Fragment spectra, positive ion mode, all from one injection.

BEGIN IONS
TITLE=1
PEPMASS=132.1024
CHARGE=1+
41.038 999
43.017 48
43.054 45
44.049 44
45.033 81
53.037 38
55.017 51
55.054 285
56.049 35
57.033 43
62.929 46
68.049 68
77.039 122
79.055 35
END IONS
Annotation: The ion is C6H14NO2+. (p = 1.00). RT = 17.0 min.
Annotated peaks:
- 68.049 C4H6N+
- 57.033 C3H5O+
- 55.054 C4H7+
- 55.017 C3H3O+
- 45.033 C2H5O+
- 44.049 C2H6N+
- 43.054 C3H7+
- 41.038 C3H5+

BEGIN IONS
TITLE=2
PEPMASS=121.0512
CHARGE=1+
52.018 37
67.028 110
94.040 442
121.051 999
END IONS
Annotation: [M+H]+, C5H4N4, c1ncc2nc[nH]c2n1, Purine [level 2]. Compound class: Organoheterocyclic compounds / Imidazopyrimidines. RT = 17.1 min.
Annotated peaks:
- 121.051 C5H5N4+ precursor
- 94.040 C4H4N3+
- 67.028 C3H3N2+
- 52.018 C3H2N+

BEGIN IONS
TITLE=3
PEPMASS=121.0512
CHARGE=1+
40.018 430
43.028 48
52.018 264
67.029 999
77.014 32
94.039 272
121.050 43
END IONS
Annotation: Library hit: Purine; C5H4N4; [M+H]+; c1ncc2nc[nH]c2n1. (Imidazopyrimidines). RT = 17.1 min.
Annotated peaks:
- 121.050 C5H5N4+ precursor
- 94.039 C4H4N3+
- 67.029 C3H3N2+
- 52.018 C3H2N+
- 40.018 C2H2N+

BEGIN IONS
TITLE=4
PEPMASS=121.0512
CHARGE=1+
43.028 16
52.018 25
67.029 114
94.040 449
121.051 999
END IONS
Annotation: [M+H]+ of Purine (C5H4N4); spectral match. c1ncc2nc[nH]c2n1. (Imidazopyrimidines). RT = 17.1 min.
Annotated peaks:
- 121.051 C5H5N4+ precursor
- 94.040 C4H4N3+
- 67.029 C3H3N2+
- 52.018 C3H2N+

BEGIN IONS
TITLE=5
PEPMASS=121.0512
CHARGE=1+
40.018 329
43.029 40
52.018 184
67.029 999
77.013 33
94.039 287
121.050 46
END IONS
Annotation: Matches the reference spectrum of Purine. Formula C5H4N4, ion [M+H]+, structure c1ncnc2[nH]cnc12. Compound class: Imidazopyrimidines. RT = 17.1 min.
Annotated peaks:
- 121.050 C5H5N4+ precursor
- 94.039 C4H4N3+
- 67.029 C3H3N2+
- 52.018 C3H2N+
- 40.018 C2H2N+

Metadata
Organism or sample type: Mus musculus
Acquired on: Agilent 6545 series quadrupole
Strain: C57BL/6
Treatment: naive, no treatment
Mouse group: A
Material: feces
Time: day 0
Project: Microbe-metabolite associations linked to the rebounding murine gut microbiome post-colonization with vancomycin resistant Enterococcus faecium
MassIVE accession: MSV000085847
